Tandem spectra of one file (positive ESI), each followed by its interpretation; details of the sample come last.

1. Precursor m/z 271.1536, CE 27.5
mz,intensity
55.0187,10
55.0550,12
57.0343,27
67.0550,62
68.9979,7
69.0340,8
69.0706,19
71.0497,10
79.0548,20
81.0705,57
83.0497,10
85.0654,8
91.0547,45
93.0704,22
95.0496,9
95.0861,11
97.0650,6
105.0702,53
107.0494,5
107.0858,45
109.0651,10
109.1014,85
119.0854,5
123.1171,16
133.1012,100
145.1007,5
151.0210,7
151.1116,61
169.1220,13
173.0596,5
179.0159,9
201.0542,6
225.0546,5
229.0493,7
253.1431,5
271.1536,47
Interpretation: Composition C14H23O5+; not identified further.
Peaks: 55.0187 C3H3O+ | 55.0550 C4H7+ | 57.0343 C3H5O+ | 67.0550 C5H7+ | 68.9979 C3HO2+ | 69.0340 C4H5O+ | 69.0706 C5H9+ | 71.0497 C4H7O+ | 79.0548 C6H7+ | 81.0705 C6H9+ | 83.0497 C5H7O+ | 85.0654 C5H9O+ | 91.0547 C7H7+ | 93.0704 C7H9+ | 95.0496 C6H7O+ | 95.0861 C7H11+ | 97.0650 C6H9O+ | 105.0702 C8H9+ | 107.0494 C7H7O+ | 107.0858 C8H11+ | 109.0651 C7H9O+ | 109.1014 C8H13+ | 119.0854 C9H11+ | 123.1171 C9H15+ | 133.1012 C10H13+ | 145.1007 C11H13+ | 151.1116 C10H15O+ | 169.1220 C10H17O2+ | 173.0596 C11H9O2+ | 253.1431 C14H21O4+ | 271.1536 C14H23O5+ (precursor)

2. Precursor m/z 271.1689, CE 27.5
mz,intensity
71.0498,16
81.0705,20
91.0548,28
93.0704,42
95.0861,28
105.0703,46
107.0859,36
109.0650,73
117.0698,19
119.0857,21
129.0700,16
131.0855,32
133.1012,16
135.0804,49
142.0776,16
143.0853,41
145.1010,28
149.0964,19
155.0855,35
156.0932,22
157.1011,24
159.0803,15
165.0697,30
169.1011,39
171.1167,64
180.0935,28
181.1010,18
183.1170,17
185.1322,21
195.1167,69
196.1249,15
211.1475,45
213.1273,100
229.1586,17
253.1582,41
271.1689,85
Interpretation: Composition C18H23O2+; not identified further.
Peaks: 71.0498 C4H7O+ | 81.0705 C6H9+ | 91.0548 C7H7+ | 93.0704 C7H9+ | 95.0861 C7H11+ | 105.0703 C8H9+ | 107.0859 C8H11+ | 109.0650 C7H9O+ | 117.0698 C9H9+ | 119.0857 C9H11+ | 129.0700 C10H9+ | 131.0855 C10H11+ | 133.1012 C10H13+ | 135.0804 C9H11O+ | 142.0776 C11H10+• | 143.0853 C11H11+ | 145.1010 C11H13+ | 149.0964 C10H13O+ | 155.0855 C12H11+ | 156.0932 C12H12+• | 157.1011 C12H13+ | 159.0803 C11H11O+ | 169.1011 C13H13+ | 171.1167 C13H15+ | 180.0935 C14H12+• | 181.1010 C14H13+ | 183.1170 C14H15+ | 185.1322 C14H17+ | 195.1167 C15H15+ | 196.1249 C15H16+• | 211.1475 C16H19+ | 213.1273 C15H17O+ | 229.1586 C16H21O+ | 253.1582 C18H21O+ | 271.1689 C18H23O2+ (precursor)

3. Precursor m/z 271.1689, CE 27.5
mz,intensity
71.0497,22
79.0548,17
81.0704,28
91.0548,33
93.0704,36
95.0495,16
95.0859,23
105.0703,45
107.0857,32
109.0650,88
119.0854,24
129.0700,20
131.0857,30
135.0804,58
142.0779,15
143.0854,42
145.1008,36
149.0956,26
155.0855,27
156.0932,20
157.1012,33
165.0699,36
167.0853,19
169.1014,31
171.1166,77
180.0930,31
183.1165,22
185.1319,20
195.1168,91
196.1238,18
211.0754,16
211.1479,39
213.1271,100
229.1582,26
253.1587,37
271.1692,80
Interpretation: Composition C18H23O2+; not identified further.
Peaks: 71.0497 C4H7O+ | 79.0548 C6H7+ | 81.0704 C6H9+ | 91.0548 C7H7+ | 93.0704 C7H9+ | 95.0495 C6H7O+ | 95.0859 C7H11+ | 105.0703 C8H9+ | 107.0857 C8H11+ | 109.0650 C7H9O+ | 119.0854 C9H11+ | 129.0700 C10H9+ | 131.0857 C10H11+ | 135.0804 C9H11O+ | 142.0779 C11H10+• | 143.0854 C11H11+ | 145.1008 C11H13+ | 149.0956 C10H13O+ | 155.0855 C12H11+ | 156.0932 C12H12+• | 157.1012 C12H13+ | 167.0853 C13H11+ | 169.1014 C13H13+ | 171.1166 C13H15+ | 180.0930 C14H12+• | 183.1165 C14H15+ | 185.1319 C14H17+ | 195.1168 C15H15+ | 196.1238 C15H16+• | 211.1479 C16H19+ | 213.1271 C15H17O+ | 229.1582 C16H21O+ | 253.1587 C18H21O+ | 271.1692 C18H23O2+ (precursor)

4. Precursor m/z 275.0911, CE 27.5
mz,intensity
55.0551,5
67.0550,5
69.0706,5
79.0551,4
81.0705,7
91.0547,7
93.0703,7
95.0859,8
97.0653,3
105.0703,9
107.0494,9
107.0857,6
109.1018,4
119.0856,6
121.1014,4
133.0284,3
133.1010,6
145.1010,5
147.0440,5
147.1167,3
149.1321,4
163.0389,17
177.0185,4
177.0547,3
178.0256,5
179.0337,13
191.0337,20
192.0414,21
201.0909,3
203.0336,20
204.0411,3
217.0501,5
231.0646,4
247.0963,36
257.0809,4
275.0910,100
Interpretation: Composition C15H15O5+; not identified further.
Peaks: 55.0551 C4H7+ | 67.0550 C5H7+ | 69.0706 C5H9+ | 79.0551 C6H7+ | 81.0705 C6H9+ | 91.0547 C7H7+ | 93.0703 C7H9+ | 95.0859 C7H11+ | 97.0653 C6H9O+ | 105.0703 C8H9+ | 107.0494 C7H7O+ | 107.0857 C8H11+ | 119.0856 C9H11+ | 133.0284 C8H5O2+ | 145.1010 C11H13+ | 147.0440 C9H7O2+ | 163.0389 C9H7O3+ | 177.0185 C9H5O4+ | 177.0547 C10H9O3+ | 178.0256 C9H6O4+• | 179.0337 C9H7O4+ | 191.0337 C10H7O4+ | 192.0414 C10H8O4+• | 201.0909 C13H13O2+ | 203.0336 C11H7O4+ | 217.0501 C12H9O4+ | 231.0646 C13H11O4+ | 247.0963 C14H15O4+ | 257.0809 C15H13O4+ | 275.0910 C15H15O5+ (precursor)

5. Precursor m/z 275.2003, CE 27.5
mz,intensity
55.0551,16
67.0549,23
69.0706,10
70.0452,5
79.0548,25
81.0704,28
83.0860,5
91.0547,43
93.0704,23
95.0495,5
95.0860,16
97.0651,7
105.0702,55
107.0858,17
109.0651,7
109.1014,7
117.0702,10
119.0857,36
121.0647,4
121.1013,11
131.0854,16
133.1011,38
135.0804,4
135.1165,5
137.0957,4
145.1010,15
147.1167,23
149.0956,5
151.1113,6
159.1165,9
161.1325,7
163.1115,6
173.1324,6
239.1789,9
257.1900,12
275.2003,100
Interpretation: Composition C18H27O2+; not identified further. Likely class: Fatty Acyls.
Peaks: 55.0551 C4H7+ | 67.0549 C5H7+ | 69.0706 C5H9+ | 79.0548 C6H7+ | 81.0704 C6H9+ | 83.0860 C6H11+ | 91.0547 C7H7+ | 93.0704 C7H9+ | 95.0495 C6H7O+ | 95.0860 C7H11+ | 97.0651 C6H9O+ | 105.0702 C8H9+ | 107.0858 C8H11+ | 109.0651 C7H9O+ | 109.1014 C8H13+ | 117.0702 C9H9+ | 119.0857 C9H11+ | 121.0647 C8H9O+ | 121.1013 C9H13+ | 131.0854 C10H11+ | 133.1011 C10H13+ | 135.0804 C9H11O+ | 135.1165 C10H15+ | 137.0957 C9H13O+ | 145.1010 C11H13+ | 147.1167 C11H15+ | 149.0956 C10H13O+ | 151.1113 C10H15O+ | 159.1165 C12H15+ | 161.1325 C12H17+ | 163.1115 C11H15O+ | 173.1324 C13H17+ | 239.1789 C18H23+ | 257.1900 C18H25O+ | 275.2003 C18H27O2+ (precursor)

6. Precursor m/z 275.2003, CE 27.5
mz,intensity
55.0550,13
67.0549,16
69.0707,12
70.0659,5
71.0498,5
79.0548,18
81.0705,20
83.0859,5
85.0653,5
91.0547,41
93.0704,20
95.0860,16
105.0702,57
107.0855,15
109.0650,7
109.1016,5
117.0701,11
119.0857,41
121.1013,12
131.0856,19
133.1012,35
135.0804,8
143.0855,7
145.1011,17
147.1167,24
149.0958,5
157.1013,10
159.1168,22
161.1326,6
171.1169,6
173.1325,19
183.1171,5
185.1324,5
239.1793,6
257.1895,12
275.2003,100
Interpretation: Composition C18H27O2+; not identified further. Likely class: Fatty Acyls.
Peaks: 55.0550 C4H7+ | 67.0549 C5H7+ | 69.0707 C5H9+ | 71.0498 C4H7O+ | 79.0548 C6H7+ | 81.0705 C6H9+ | 83.0859 C6H11+ | 85.0653 C5H9O+ | 91.0547 C7H7+ | 93.0704 C7H9+ | 95.0860 C7H11+ | 105.0702 C8H9+ | 107.0855 C8H11+ | 109.0650 C7H9O+ | 109.1016 C8H13+ | 117.0701 C9H9+ | 119.0857 C9H11+ | 121.1013 C9H13+ | 131.0856 C10H11+ | 133.1012 C10H13+ | 135.0804 C9H11O+ | 143.0855 C11H11+ | 145.1011 C11H13+ | 147.1167 C11H15+ | 149.0958 C10H13O+ | 157.1013 C12H13+ | 159.1168 C12H15+ | 161.1326 C12H17+ | 171.1169 C13H15+ | 173.1325 C13H17+ | 185.1324 C14H17+ | 239.1793 C18H23+ | 257.1895 C18H25O+ | 275.2003 C18H27O2+ (precursor)

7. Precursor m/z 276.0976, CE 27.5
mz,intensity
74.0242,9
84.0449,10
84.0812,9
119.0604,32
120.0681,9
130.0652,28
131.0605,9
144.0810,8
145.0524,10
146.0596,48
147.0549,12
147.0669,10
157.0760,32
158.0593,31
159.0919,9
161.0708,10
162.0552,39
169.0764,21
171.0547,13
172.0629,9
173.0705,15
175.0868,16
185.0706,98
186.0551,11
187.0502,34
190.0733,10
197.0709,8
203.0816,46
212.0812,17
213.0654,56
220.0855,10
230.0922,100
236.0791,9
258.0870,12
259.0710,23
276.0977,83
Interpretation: C13H14N3O4+; most likely C13H13N3O4 as [M+H]+. No structure assigned.
Peaks: 74.0242 C2H4NO2+ | 84.0449 C4H6NO+ | 84.0812 C5H10N+ | 119.0604 C7H7N2+ | 130.0652 C9H8N+ | 131.0605 C8H7N2+ | 144.0810 C10H10N+ | 145.0524 C9H7NO+• | 146.0596 C9H8NO+ | 147.0549 C8H7N2O+ | 157.0760 C10H9N2+ | 158.0593 C10H8NO+ | 159.0919 C10H11N2+ | 161.0708 C9H9N2O+ | 162.0552 C9H8NO2+ | 169.0764 C11H9N2+ | 171.0547 C10H7N2O+ | 173.0705 C10H9N2O+ | 175.0868 C10H11N2O+ | 185.0706 C11H9N2O+ | 186.0551 C11H8NO2+ | 187.0502 C10H7N2O2+ | 197.0709 C12H9N2O+ | 203.0816 C11H11N2O2+ | 212.0812 C12H10N3O+ | 213.0654 C12H9N2O2+ | 230.0922 C12H12N3O2+ | 258.0870 C13H12N3O3+ | 259.0710 C13H11N2O4+ | 276.0977 C13H14N3O4+ (precursor)

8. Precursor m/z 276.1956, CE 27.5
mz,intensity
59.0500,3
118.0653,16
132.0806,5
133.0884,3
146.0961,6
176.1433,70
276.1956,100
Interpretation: Composition C17H26NO2+; not identified further.
Peaks: 59.0500 C3H7O+ | 118.0653 C8H8N+ | 132.0806 C9H10N+ | 146.0961 C10H12N+ | 176.1433 C12H18N+ | 276.1956 C17H26NO2+ (precursor)

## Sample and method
Source given for the study: Cyperus rotundus
Instrument: Q Exactive
Title: Reference metabolome of Cyperus rotundus, several tissues, redundant spectra removed
